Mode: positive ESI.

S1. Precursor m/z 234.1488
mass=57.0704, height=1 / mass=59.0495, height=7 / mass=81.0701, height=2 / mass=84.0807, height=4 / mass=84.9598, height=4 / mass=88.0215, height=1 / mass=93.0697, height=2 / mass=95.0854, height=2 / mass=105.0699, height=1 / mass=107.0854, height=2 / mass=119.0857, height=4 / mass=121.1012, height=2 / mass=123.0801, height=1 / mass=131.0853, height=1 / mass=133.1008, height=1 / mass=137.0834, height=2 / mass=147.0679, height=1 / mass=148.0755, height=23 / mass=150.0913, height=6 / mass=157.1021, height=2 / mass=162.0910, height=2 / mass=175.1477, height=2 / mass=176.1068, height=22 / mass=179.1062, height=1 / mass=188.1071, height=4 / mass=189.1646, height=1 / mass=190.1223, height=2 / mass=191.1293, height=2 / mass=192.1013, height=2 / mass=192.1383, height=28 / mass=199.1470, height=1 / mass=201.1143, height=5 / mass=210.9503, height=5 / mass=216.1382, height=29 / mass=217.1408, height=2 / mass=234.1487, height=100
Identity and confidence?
The ion is C14H20NO2+. tR 3.0 min.
Annotated peaks: 57.0704 C4H9+; 59.0495 C3H7O+; 81.0701 C6H9+; 84.0807 C5H10N+; 93.0697 C7H9+; 95.0854 C7H11+; 105.0699 C8H9+; 107.0854 C8H11+; 119.0857 C9H11+; 121.1012 C9H13+; 123.0801 C8H11O+; 131.0853 C10H11+; 133.1008 C10H13+; 148.0755 C9H10NO+; 150.0913 C9H12NO+; 157.1021 C12H13+; 162.0910 C10H12NO+; 175.1477 C13H19+; 176.1068 C11H14NO+; 179.1062 C11H15O2+; 188.1071 C12H14NO+; 190.1223 C12H16NO+; 192.1013 C11H14NO2+; 192.1383 C12H18NO+; 201.1143 C13H15NO+•; 216.1382 C14H18NO+; 234.1487 precursor

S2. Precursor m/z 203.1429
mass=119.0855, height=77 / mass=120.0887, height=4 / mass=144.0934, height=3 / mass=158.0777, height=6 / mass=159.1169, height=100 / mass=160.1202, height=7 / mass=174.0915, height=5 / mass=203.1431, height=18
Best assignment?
The ion is C14H19O+. tR 3.0 min.
Annotated peaks: 119.0855 C9H11+; 159.1169 C12H15+; 203.1431 precursor

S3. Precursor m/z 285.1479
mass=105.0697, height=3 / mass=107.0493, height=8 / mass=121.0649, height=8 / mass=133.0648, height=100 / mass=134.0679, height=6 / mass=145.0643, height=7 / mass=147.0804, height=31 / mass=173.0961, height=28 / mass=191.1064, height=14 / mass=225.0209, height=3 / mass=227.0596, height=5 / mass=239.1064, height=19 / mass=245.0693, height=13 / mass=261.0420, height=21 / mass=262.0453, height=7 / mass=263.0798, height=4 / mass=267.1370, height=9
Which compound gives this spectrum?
Ion formula probably C18H21O3+. tR 3.2 min.
Annotated peaks: 107.0493 C7H7O+; 121.0649 C8H9O+; 133.0648 C9H9O+; 145.0643 C10H9O+; 147.0804 C10H11O+; 173.0961 C12H13O+; 191.1064 C12H15O2+; 239.1064 C16H15O2+; 267.1370 C18H19O2+

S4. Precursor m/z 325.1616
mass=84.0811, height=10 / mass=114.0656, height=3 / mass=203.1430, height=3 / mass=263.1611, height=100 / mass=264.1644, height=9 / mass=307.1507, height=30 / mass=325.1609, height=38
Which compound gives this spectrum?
C15H26NaO6+; most likely C15H26O6 as [M+Na]+. No structure assigned. tR 3.0 min.
Annotated peaks: 263.1611 C14H24NaO3+; 307.1507 C15H24NaO5+; 325.1609 precursor

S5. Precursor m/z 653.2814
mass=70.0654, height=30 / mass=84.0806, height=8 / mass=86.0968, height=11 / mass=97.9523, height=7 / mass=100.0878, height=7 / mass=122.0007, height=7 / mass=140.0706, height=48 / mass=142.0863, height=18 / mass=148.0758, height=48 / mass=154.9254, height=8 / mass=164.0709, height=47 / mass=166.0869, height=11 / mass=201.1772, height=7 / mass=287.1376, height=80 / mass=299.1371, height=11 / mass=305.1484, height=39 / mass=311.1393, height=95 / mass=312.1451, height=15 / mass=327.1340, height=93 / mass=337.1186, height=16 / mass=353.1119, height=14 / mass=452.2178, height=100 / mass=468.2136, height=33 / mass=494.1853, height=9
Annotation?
Ion C36H40F3N2O6+; neutral C36H39F3N2O6, RDBE 17; structure open. tR 2.9 min.
Annotated peaks: 70.0654 C4H8N+; 84.0806 C5H10N+; 86.0968 C5H12N+; 140.0706 C7H10NO2+; 142.0863 C7H12NO2+; 299.1371 C15H18F3N2O+

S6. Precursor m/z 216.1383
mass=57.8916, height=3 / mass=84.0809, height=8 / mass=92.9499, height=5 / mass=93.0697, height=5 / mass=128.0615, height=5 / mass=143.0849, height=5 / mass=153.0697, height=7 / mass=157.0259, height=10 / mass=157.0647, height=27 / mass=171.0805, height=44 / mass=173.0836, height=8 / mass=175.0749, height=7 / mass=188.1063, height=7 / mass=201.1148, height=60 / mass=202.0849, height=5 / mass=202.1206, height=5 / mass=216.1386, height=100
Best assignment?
Ion formula probably C14H18NO+. tR 3.1 min.
Annotated peaks: 84.0809 C5H10N+; 93.0697 C7H9+; 143.0849 C11H11+; 153.0697 C12H9+; 157.0647 C11H9O+; 171.0805 C12H11O+; 188.1063 C12H14NO+; 201.1148 C13H15NO+•; 216.1386 precursor

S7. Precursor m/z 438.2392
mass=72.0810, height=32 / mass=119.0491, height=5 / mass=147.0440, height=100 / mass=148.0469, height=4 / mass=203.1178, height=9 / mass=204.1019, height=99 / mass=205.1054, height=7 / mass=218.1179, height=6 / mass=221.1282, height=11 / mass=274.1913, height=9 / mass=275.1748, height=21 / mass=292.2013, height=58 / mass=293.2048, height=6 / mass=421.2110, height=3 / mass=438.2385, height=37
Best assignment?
Level 2: Dicoumaroyl Spermidine | C25H31N3O4 | [M+H]+ | O=C(C=Cc1ccc(O)cc1)NCCCCNCCCNC(=O)C=Cc1ccc(O)cc1. tR 3.0 min.
Annotated peaks: 72.0810 C4H10N+; 119.0491 C8H7O+ (*C=Cc1ccc(O)cc1); 147.0440 C9H7O2+ coumaroyl acylium; 203.1178 C12H15N2O+; 204.1019 C12H14NO2+ (*CCCNC(=O)C=Cc1ccc(O)cc1); 221.1282 C12H17N2O2+ (*NCCCNC(=O)C=Cc1ccc(O)cc1); 274.1913 C16H24N3O+; 275.1748 C16H23N2O2+; 292.2013 C16H26N3O2+; 421.2110 C25H29N2O4+; 438.2385 precursor

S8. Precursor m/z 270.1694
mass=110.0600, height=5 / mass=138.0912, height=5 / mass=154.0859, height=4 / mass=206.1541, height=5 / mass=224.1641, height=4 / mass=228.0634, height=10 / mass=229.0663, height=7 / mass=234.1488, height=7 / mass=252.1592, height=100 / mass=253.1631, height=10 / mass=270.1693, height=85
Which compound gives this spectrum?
The ion is C14H24NO4+. tR 3.2 min.
Annotated peaks: 110.0600 C6H8NO+; 138.0912 C8H12NO+; 154.0859 C8H12NO2+; 206.1541 C13H20NO+; 224.1641 C13H22NO2+; 234.1488 C14H20NO2+; 252.1592 C14H22NO3+; 270.1693 precursor

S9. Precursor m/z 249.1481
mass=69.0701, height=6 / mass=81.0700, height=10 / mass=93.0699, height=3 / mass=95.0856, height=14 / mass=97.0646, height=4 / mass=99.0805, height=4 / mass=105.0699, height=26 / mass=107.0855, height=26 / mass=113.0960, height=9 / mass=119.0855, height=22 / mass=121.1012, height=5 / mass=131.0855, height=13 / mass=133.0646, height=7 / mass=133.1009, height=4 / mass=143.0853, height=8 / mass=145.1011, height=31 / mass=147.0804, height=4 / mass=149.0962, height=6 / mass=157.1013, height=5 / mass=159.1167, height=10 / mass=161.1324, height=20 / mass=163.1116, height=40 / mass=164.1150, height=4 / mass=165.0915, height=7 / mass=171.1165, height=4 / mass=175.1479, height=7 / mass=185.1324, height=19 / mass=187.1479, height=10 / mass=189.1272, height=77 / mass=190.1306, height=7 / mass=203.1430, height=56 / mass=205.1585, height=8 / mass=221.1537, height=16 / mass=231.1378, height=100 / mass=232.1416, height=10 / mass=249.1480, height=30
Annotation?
The ion is C15H21O3+. Class: Prenol lipids. tR 3.0 min.
Annotated peaks: 69.0701 C5H9+; 81.0700 C6H9+; 95.0856 C7H11+; 97.0646 C6H9O+; 99.0805 C6H11O+; 105.0699 C8H9+; 107.0855 C8H11+; 113.0960 C7H13O+; 119.0855 C9H11+; 121.1012 C9H13+; 131.0855 C10H11+; 133.0646 C9H9O+; 133.1009 C10H13+; 143.0853 C11H11+; 145.1011 C11H13+; 147.0804 C10H11O+; 149.0962 C10H13O+; 157.1013 C12H13+; 159.1167 C12H15+; 161.1324 C12H17+; 163.1116 C11H15O+; 165.0915 C10H13O2+; 171.1165 C13H15+; 175.1479 C13H19+; 185.1324 C14H17+; 187.1479 C14H19+; 189.1272 C13H17O+; 203.1430 C14H19O+; 205.1585 C14H21O+; 221.1537 C14H21O2+; 231.1378 C15H19O2+; 249.1480 precursor

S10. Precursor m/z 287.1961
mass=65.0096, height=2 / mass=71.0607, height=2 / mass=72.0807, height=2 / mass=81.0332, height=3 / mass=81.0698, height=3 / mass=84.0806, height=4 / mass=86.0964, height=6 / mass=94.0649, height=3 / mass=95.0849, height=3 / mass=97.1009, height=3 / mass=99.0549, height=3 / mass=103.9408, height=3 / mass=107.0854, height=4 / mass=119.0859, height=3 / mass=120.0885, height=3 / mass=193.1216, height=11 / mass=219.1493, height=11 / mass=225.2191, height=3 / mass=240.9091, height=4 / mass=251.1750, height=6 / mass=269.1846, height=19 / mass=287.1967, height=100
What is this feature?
Ion formula probably C14H27N2O4+. tR 3.1 min.
Annotated peaks: 71.0607 C3H7N2+; 72.0807 C4H10N+; 81.0332 C5H5O+; 81.0698 C6H9+; 84.0806 C5H10N+; 86.0964 C5H12N+; 94.0649 C6H8N+; 95.0849 C7H11+; 97.1009 C7H13+; 99.0549 C4H7N2O+; 107.0854 C8H11+; 119.0859 C9H11+; 193.1216 C12H17O2+; 219.1493 C13H19N2O+; 251.1750 C14H23N2O2+; 269.1846 C14H25N2O3+; 287.1967 precursor

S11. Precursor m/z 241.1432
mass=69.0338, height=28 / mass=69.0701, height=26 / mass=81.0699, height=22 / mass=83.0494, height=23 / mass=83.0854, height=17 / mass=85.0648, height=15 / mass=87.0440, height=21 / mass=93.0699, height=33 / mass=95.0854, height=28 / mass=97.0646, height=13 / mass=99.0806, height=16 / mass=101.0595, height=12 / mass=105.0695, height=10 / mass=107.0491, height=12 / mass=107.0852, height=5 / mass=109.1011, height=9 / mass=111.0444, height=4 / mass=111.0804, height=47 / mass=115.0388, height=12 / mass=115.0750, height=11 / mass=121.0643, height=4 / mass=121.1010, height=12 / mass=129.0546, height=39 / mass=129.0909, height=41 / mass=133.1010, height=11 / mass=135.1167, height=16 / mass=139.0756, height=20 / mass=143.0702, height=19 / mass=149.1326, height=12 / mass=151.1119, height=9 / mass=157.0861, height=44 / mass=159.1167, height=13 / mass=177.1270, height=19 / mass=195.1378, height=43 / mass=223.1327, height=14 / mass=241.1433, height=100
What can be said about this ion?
C13H21O4+; most likely C13H20O4 as [M+H]+. No structure assigned. tR 3.1 min.
Annotated peaks: 69.0338 C4H5O+; 69.0701 C5H9+; 81.0699 C6H9+; 83.0494 C5H7O+; 83.0854 C6H11+; 85.0648 C5H9O+; 87.0440 C4H7O2+; 93.0699 C7H9+; 95.0854 C7H11+; 97.0646 C6H9O+; 99.0806 C6H11O+; 101.0595 C5H9O2+; 105.0695 C8H9+; 107.0491 C7H7O+; 107.0852 C8H11+; 109.1011 C8H13+; 111.0444 C6H7O2+; 111.0804 C7H11O+; 115.0388 C5H7O3+; 115.0750 C6H11O2+; 121.0643 C8H9O+; 121.1010 C9H13+; 129.0546 C6H9O3+; 129.0909 C7H13O2+; 133.1010 C10H13+; 135.1167 C10H15+; 139.0756 C8H11O2+; 143.0702 C7H11O3+; 149.1326 C11H17+; 151.1119 C10H15O+; 157.0861 C8H13O3+; 159.1167 C12H15+; 177.1270 C12H17O+; 195.1378 C12H19O2+; 223.1327 C13H19O3+; 241.1433 precursor

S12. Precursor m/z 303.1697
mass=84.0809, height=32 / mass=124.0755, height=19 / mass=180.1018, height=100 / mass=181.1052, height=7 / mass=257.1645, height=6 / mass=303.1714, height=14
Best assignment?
Ion formula probably C17H23N2O3+. tR 3.2 min.
Annotated peaks: 84.0809 C5H10N+; 124.0755 C7H10NO+; 180.1018 C10H14NO2+; 257.1645 C16H21N2O+; 303.1714 precursor

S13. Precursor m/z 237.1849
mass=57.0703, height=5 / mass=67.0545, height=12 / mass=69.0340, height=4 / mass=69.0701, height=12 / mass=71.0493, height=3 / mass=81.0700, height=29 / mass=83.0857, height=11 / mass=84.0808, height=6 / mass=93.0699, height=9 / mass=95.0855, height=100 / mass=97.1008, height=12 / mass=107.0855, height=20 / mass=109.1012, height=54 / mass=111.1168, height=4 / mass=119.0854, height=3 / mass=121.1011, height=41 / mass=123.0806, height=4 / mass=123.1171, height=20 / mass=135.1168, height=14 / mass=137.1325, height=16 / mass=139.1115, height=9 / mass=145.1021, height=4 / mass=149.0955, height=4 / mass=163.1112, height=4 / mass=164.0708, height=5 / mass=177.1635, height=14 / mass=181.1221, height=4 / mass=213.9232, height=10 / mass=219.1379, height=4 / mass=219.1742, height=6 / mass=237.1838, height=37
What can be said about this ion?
C15H25O2+; most likely C15H24O2 as [M+H]+. No structure assigned. tR 3.1 min.
Annotated peaks: 57.0703 C4H9+; 67.0545 C5H7+; 69.0701 C5H9+; 81.0700 C6H9+; 83.0857 C6H11+; 93.0699 C7H9+; 95.0855 C7H11+; 97.1008 C7H13+; 107.0855 C8H11+; 109.1012 C8H13+; 111.1168 C8H15+; 121.1011 C9H13+; 123.1171 C9H15+; 135.1168 C10H15+; 137.1325 C10H17+; 139.1115 C9H15O+; 163.1112 C11H15O+; 177.1635 C13H21+; 181.1221 C11H17O2+; 219.1742 C15H23O+; 237.1838 precursor

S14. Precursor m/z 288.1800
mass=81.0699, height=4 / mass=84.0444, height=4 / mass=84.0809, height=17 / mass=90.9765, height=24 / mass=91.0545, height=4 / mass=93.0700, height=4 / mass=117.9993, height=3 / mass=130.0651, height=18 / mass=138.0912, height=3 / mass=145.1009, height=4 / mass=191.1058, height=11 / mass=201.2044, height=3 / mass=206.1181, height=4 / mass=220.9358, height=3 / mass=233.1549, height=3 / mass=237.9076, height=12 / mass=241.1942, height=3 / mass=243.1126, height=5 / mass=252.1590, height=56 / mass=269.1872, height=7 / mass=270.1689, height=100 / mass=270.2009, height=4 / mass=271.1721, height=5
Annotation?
C14H26NO5+; most likely C14H25NO5 as [M+H]+. No structure assigned. tR 3.2 min.
Annotated peaks: 81.0699 C6H9+; 84.0444 C4H6NO+; 84.0809 C5H10N+; 130.0651 C9H8N+; 145.1009 C11H13+; 191.1058 C12H15O2+; 206.1181 C12H16NO2+; 252.1590 C14H22NO3+; 270.1689 C14H24NO4+
Possible structures for C14H25NO5 [M+H]+ (probability): O=C(O)CCCCCCCC(=O)CCC(=O)NCCO (0.11); something else (0.89)

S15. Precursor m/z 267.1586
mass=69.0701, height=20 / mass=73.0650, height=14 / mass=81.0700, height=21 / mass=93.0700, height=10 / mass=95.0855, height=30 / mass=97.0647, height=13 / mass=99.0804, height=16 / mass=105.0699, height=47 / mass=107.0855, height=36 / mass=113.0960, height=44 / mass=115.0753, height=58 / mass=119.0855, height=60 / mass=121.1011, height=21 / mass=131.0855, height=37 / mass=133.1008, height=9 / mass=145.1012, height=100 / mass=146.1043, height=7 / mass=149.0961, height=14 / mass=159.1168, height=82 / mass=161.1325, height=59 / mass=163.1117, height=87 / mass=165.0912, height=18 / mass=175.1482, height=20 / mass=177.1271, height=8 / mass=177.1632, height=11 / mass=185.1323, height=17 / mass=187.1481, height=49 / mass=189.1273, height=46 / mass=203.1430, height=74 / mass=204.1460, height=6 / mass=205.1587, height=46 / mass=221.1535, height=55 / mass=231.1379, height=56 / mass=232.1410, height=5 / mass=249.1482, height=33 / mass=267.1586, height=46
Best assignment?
The ion is C15H23O4+. tR 3.0 min.
Annotated peaks: 69.0701 C5H9+; 73.0650 C4H9O+; 81.0700 C6H9+; 93.0700 C7H9+; 95.0855 C7H11+; 97.0647 C6H9O+; 99.0804 C6H11O+; 105.0699 C8H9+; 107.0855 C8H11+; 113.0960 C7H13O+; 115.0753 C6H11O2+; 119.0855 C9H11+; 121.1011 C9H13+; 131.0855 C10H11+; 133.1008 C10H13+; 145.1012 C11H13+; 149.0961 C10H13O+; 159.1168 C12H15+; 161.1325 C12H17+; 163.1117 C11H15O+; 165.0912 C10H13O2+; 175.1482 C13H19+; 177.1271 C12H17O+; 177.1632 C13H21+; 185.1323 C14H17+; 187.1481 C14H19+; 189.1273 C13H17O+; 203.1430 C14H19O+; 205.1587 C14H21O+; 221.1535 C14H21O2+; 231.1379 C15H19O2+; 249.1482 C15H21O3+; 267.1586 precursor

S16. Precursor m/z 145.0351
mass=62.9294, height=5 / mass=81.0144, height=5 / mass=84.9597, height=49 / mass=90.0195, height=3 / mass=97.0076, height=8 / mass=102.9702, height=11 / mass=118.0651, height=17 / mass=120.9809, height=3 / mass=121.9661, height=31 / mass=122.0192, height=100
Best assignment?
Unassigned. tR 3.0 min.

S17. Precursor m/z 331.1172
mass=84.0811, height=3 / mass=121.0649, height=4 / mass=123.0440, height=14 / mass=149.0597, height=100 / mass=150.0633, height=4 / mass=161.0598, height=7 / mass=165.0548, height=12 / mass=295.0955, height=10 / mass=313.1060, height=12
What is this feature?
C18H19O6+; most likely C18H18O6 as [M+H]+. No structure assigned. tR 3.0 min.
Annotated peaks: 121.0649 C8H9O+; 123.0440 C7H7O2+; 149.0597 C9H9O2+; 161.0598 C10H9O2+; 165.0548 C9H9O3+; 295.0955 C18H15O4+; 313.1060 C18H17O5+
Possible structures for C18H18O6 [M+H]+ (probability): 3,4-bis[(3,4-dihydroxyphenyl)methyl]oxolan-2-one, O=C1OCC(Cc2ccc(O)c(O)c2)C1Cc1ccc(O)c(O)c1 (0.13); O=C1OCC(Cc2cc(O)cc(O)c2)C1Cc1cc(O)cc(O)c1 (in silico) (0.06); something else (0.81)

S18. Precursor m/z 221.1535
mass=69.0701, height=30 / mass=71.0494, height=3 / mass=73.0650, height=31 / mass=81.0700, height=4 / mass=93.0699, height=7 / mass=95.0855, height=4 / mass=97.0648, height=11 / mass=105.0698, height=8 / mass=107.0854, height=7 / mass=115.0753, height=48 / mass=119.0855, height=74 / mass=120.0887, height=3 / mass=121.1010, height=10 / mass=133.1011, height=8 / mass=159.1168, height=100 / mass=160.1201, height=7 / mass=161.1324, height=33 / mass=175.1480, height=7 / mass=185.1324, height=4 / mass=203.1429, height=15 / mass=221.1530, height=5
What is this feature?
The ion is C14H21O2+. tR 3.0 min.
Annotated peaks: 69.0701 C5H9+; 73.0650 C4H9O+; 81.0700 C6H9+; 93.0699 C7H9+; 97.0648 C6H9O+; 105.0698 C8H9+; 107.0854 C8H11+; 115.0753 C6H11O2+; 119.0855 C9H11+; 121.1010 C9H13+; 133.1011 C10H13+; 159.1168 C12H15+; 161.1324 C12H17+; 175.1480 C13H19+; 185.1324 C14H17+; 203.1429 C14H19O+; 221.1530 precursor

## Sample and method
Organism: Mus musculus
Mass spectrometer: Q Exactive
Preparation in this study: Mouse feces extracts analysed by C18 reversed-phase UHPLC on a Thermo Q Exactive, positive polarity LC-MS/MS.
Material: feces
Genotype: Fpr1 knockout
Medium: normal chow diet
Title: SEED - Fpr1
